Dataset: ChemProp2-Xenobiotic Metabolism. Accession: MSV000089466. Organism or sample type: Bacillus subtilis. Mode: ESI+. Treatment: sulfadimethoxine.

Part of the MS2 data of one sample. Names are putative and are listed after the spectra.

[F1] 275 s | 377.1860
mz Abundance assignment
331.2262 6
331.1804 100 C22H23N2O+
239.1182 29 C15H15N2O+
212.1070 84 C14H14NO+
184.1136 3
184.0756 3
180.1134 3
175.0571 3
158.0436 3
117.8829 3
74.0969 9 C4H12N+
[F2] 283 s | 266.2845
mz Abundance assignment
266.2842 100 precursor
222.2235 1
185.0705 1
170.1906 1 C11H24N+
156.1750 1 C10H22N+
137.1317 1
123.1170 1 C9H15+
111.1169 1 C8H15+
109.1016 4 C8H13+
97.1016 3 C7H13+
95.0860 10 C7H11+
86.0970 16 C5H12N+
83.0860 4 C6H11+
81.0705 6 C6H9+
79.0547 1
71.0863 1
69.0705 4 C5H9+
67.0549 5 C5H7+
57.0706 1 C4H9+
55.0549 2 C4H7+
[F3] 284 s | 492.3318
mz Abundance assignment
492.3314 34 precursor
474.3188 4
344.9339 4
288.2907 8 C17H38NO2+
270.2790 100 C17H36NO+
249.0757 6 C13H13O5+
231.0658 9 C13H11O4+
208.8147 4
159.0442 53 C10H7O2+
119.8708 4
88.0762 51 C4H10NO+
85.1016 4 C6H13+
74.0970 15 C4H12N+
71.0862 7 C5H11+
70.0657 14 C4H8N+
67.0052 3
57.0706 10 C4H9+
[F4] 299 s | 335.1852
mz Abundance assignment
335.1810 11
218.9436 26
171.1022 26 C9H15O3+
165.0908 14 C10H13O2+
153.0919 24 C9H13O2+
147.0807 88 C10H11O+
129.0548 18 C6H9O3+
111.0808 100 C7H11O+
107.0859 13 C8H11+
95.0860 11 C7H11+
93.0703 16 C7H9+
89.0602 14
85.0290 59 C4H5O2+
83.0860 14 C6H11+
83.0497 10 C5H7O+
81.0704 21 C6H9+
79.0549 11 C6H7+
71.0498 20 C4H7O+
67.0549 12 C5H7+
61.0292 12 C2H5O2+
57.0343 10 C3H5O+
55.0550 13 C4H7+
[F5] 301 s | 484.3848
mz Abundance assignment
403.1919 6
216.2596 6
177.1118 12 C8H17O4+
133.0862 41 C6H13O3+
132.1030 6
117.0908 8 C6H13O2+
89.0602 100 C4H9O2+
85.1015 27 C6H13+
74.0971 31
73.0654 14 C4H9O+
71.0861 29 C5H11+
71.0447 6
62.9571 5
59.0499 12 C3H7O+
57.0706 32 C4H9+
[F6] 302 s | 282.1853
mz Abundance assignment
282.1854 100 precursor
254.1903 14 C18H24N+
198.0911 3 C13H12NO+
196.0760 6 C13H10NO+
184.0756 4 C12H10NO+
183.0684 5 C12H9NO+•
180.0799 1
168.0811 5 C12H10N+
156.0808 4 C11H10N+
155.0741 2 C11H9N+•
143.0734 3 C10H9N+•
130.0652 4 C9H8N+
97.1015 2 C7H13+
95.0860 2 C7H11+
83.0857 3 C6H11+
81.0705 2 C6H9+
71.0859 2 C5H11+
69.0705 3 C5H9+
57.0706 3 C4H9+
55.0550 2 C4H7+
[F7] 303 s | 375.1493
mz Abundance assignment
375.1492 84 precursor
357.1390 11 C26H17N2+
356.1307 4
315.1134 3
297.1022 43 C20H13N2O+
287.1180 5 C19H15N2O+
269.1073 100 C19H13N2+
242.0963 18 C18H12N+
136.0618 2
[F8] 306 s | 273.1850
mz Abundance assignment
273.1854 100 precursor
255.1763 2
231.8652 2
231.1378 22 C15H19O2+
226.8009 2
189.1277 2 C13H17O+
185.1332 3 C14H17+
171.1175 6 C13H15+
157.1016 2 C12H13+
145.1009 2 C11H13+
143.0855 6 C11H11+
133.1010 5 C10H13+
129.0698 5 C10H9+
117.0694 2 C9H9+
93.0104 2
62.0606 3
58.0147 2
57.0706 4 C4H9+

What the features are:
F1 (377.1860): C23H25N2O3+; most likely C23H24N2O3 as [M+H]+. No structure assigned. Confidence 0.86.
F2 (266.2845): The ion is C18H36N+.
F3 (492.3318): Formula only (level 4): ion C28H46NO6+; adduct uncertain.
F4 (335.1852): The ion is C19H27O5+.
F5 (484.3848): The ion is C24H54NO8+. Likely class: Organooxygen compounds. Confidence 1.00.
F6 (282.1853): Level 4: C19H23NO | [M+H]+.
F7 (375.1493): C26H19N2O+; most likely C26H18N2O as [M+H]+. No structure assigned.
F8 (273.1850): The ion is C18H25O2+. Confidence 0.98.
Candidates for C18H24O2 [M+H]+, with the chance of each: CC(C)c1ccc2c(c1)CCC1C(=O)C(O)CCC21C: 21%; none of these: 79%
